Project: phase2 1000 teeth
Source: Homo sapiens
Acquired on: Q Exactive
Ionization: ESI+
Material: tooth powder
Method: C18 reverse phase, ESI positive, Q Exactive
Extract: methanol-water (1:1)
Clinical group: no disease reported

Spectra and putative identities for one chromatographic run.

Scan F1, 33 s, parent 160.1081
86.0601	70	C4H8NO+
86.0965	169	C5H12N+
90.9476	69
100.0756	179	C5H10NO+
101.0597	999	C5H9O2+
113.9636	228
118.0862	99	C5H12NO2+
131.9741	115
142.1226	100
160.1080	569	precursor
Result: Likely formula C6H13N3O2 ([M+H]+, ion C6H14N3O2+). Likely class: Carboxylic acids and derivatives. Confidence 0.97.
Ranked candidates for C6H13N3O2 [M+H]+: Guanidinobutyric acid methyl ester, COC(=O)CCCNC(=N)N: 37% | delta-guanidinovaleric acid, N=C(N)NCCCCC(=O)O: 7% | something else: 56%

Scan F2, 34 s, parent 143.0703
79.0180	41	C5H3O+
79.0544	43	C6H7+
83.0492	51	C5H7O+
97.0648	999	C6H9O+
99.0440	77	C5H7O2+
115.0753	130	C6H11O2+
125.0597	94	C7H9O2+
143.0703	310	precursor
Result: Composition C7H11O3+; not identified further. Confidence 1.00.

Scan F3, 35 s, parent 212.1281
89.0597	71
121.0647	41	C8H9O+
136.0756	151	C8H10NO+
149.0835	54	C9H11NO+•
150.0913	188	C9H12NO+
167.0940	238	C9H13NO2+•
168.1018	46	C9H14NO2+
194.1174	320	C11H16NO2+
195.1226	56
212.1280	999	precursor
Result: Composition C11H18NO3+; not identified further. Confidence 1.00.

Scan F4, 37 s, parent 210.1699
89.0596	271	C4H9O2+
103.0753	999	C5H11O2+
121.0647	57
133.0859	172	C6H13O3+
134.0962	181
149.0239	41
165.1125	914	C7H17O4+
166.1226	100
187.0275	42
192.1021	100
Result: Likely formula C9H20O4 ([M+NH4]+, ion C9H24NO4+). Likely class: Organooxygen compounds. Confidence 0.93.

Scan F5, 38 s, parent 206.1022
97.0648	232	C6H9O+
125.0596	190	C7H9O2+
143.0702	999	C7H11O3+
171.0651	602	C8H11O4+
189.0756	475	C8H13O5+
Result: Likely formula C8H12O5 ([M+NH4]+, ion C8H16NO5+). Confidence 0.96.

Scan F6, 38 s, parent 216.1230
112.0757	366	C6H10NO+
113.0596	999	C6H9O2+
130.0862	703	C6H12NO2+
142.0862	196	C7H12NO2+
216.1229	279	precursor
Result: Composition C10H18NO4+; not identified further. Likely class: Carboxylic acids and derivatives. Confidence 1.00.

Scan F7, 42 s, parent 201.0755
111.0440	999	C6H7O2+
113.0596	242	C6H9O2+
129.0544	66	C6H9O3+
157.0495	177	C7H9O4+
201.0754	221	precursor
Result: Composition C9H13O5+; not identified further. Confidence 1.00.

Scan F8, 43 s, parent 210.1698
89.0597	259	C4H9O2+
103.0753	999	C5H11O2+
107.0703	122	C4H11O3+
129.0181	55
133.0858	148	C6H13O3+
164.0703	42
165.1121	821	C7H17O4+
187.0281	53
192.1016	107
210.1702	57	precursor
Result: Likely formula C9H20O4 ([M+NH4]+, ion C9H24NO4+). Likely class: Organooxygen compounds. Confidence 0.95.

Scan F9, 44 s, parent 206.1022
97.0648	240	C6H9O+
125.0597	189	C7H9O2+
143.0702	999	C7H11O3+
147.0634	50
171.0651	619	C8H11O4+
189.0754	569	C8H13O5+
Result: Likely formula C8H12O5 ([M+NH4]+, ion C8H16NO5+). Confidence 0.96.

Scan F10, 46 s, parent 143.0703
79.0181	136	C5H3O+
79.0544	42	C6H7+
83.0492	56	C5H7O+
88.0232	70
97.0648	999	C6H9O+
98.0600	44
111.0442	49	C6H7O2+
120.0237	43
125.0597	87	C7H9O2+
143.0704	238	precursor
Result: Composition C7H11O3+; not identified further. Confidence 1.00.

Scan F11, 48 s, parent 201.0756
111.0440	999	C6H7O2+
113.0596	240	C6H9O2+
129.0545	70	C6H9O3+
157.0495	196	C7H9O4+
201.0756	243	precursor
Result: Composition C9H13O5+; not identified further. Confidence 1.00.

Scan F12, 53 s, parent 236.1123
85.0285	66	C4H5O2+
111.0440	420	C6H7O2+
113.0232	245	C5H5O3+
113.0596	323	C6H9O2+
157.0495	123	C7H9O4+
159.0652	90	C7H11O4+
201.0756	999	C9H13O5+
Result: Likely formula C9H14O6 ([M+NH4]+, ion C9H18NO6+). Confidence 0.99.
Ranked candidates for C9H14O6 [M+NH4]+: bis(2-hydroxyethyl) 2-methylidenebutanedioate, C=C(CC(=O)OCCO)C(=O)OCCO: 21% | 3-[2-(2-hydroxyethoxy)ethoxycarbonyl]but-3-enoic acid, C=C(CC(=O)O)C(=O)OCCOCCO: 8% | something else: 71%

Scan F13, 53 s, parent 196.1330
119.0729	16
120.0806	118	C8H10N+
132.0806	28	C9H10N+
133.0885	143
134.0963	229	C9H12N+
151.0991	166	C9H13NO+•
152.1069	62	C9H14NO+
160.1120	77	C11H14N+
178.1225	292	C11H16NO+
196.1330	999	precursor
Result: Level 2: 2,2'-[(4-Methylphenyl)imino]diethanol | C11H17NO2 | [M+H]+ | Cc1ccc(N(CCO)CCO)cc1

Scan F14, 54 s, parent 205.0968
118.0649	85	C8H8N+
132.0806	41	C9H10N+
144.0807	114	C10H10N+
146.0599	721	C9H8NO+
159.0916	80	C10H11N2+
170.0599	41	C11H8NO+
188.0704	999	C11H10NO2+
Result: Level 2: Tryptophan | C11H12N2O2 | [M+H]+ | c1[nH]c2ccccc2c1CC(N)C(=O)O Alternative with the same formula: O=C(O)CNCc1c[nH]c2ccccc12. Compound class: Organoheterocyclic compounds / Indoles and derivatives.

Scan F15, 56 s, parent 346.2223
81.0700	58	C6H9+
84.0809	44	C5H10N+
102.0913	999	C5H12NO+
123.1168	203	C9H15+
128.1069	46	C7H14NO+
136.0756	52	C8H10NO+
137.0792	40
145.0495	51	C6H9O4+
346.2224	624	precursor
Result: Composition C17H32NO6+; not identified further. Confidence 0.99.

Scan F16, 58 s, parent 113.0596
85.0285	39	C4H5O2+
85.0649	138	C5H9O+
85.0760	20
95.0492	426	C6H7O+
96.0808	32
113.0597	999	precursor
Result: Composition C6H9O2+; not identified further. Confidence 1.00.

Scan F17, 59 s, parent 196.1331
119.0728	14
120.0807	104	C8H10N+
132.0807	27	C9H10N+
133.0885	136
134.0963	213	C9H12N+
151.0991	154	C9H13NO+•
152.1069	57	C9H14NO+
160.1120	71	C11H14N+
178.1225	282	C11H16NO+
196.1330	999	precursor
Result: [M+H]+, C11H17NO2, Cc1ccc(N(CCO)CCO)cc1, 2,2'-[(4-Methylphenyl)imino]diethanol [level 2]

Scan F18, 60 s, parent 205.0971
99.0441	115
118.0651	75	C8H8N+
132.0807	42	C9H10N+
144.0808	117	C10H10N+
146.0600	727	C9H8NO+
159.0918	78	C10H11N2+
188.0705	999	C11H10NO2+
Result: Level 2: Tryptophan | C11H12N2O2 | [M+H]+ | NC(Cc1c[nH]c2ccccc12)C(=O)O Alternative with the same formula: O=C(O)CNCc1c[nH]c2ccccc12. Compound class: Organoheterocyclic compounds > Indoles and derivatives.

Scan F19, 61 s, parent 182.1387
89.0597	258	C4H9O2+
103.0753	999	C5H11O2+
120.0807	135
122.0682	46
132.0809	40
133.0859	120	C6H13O3+
136.0758	65
150.0913	361
164.1070	46
165.1122	350	C7H17O4+
Result: Composition C7H20NO4+; not identified further. Another ion of the same compound would help confirm this. Confidence 0.96.

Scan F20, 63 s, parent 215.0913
81.0700	70	C6H9+
99.0804	70	C6H11O+
109.0647	433	C7H9O+
111.0440	190	C6H7O2+
123.0803	331	C8H11O+
141.0909	813	C8H13O2+
151.0753	43	C9H11O2+
169.0858	999	C9H13O3+
179.0702	68	C10H11O3+
215.0895	312	precursor
Result: Likely formula C10H14O5 ([M+H]+, ion C10H15O5+). Confidence 0.97.
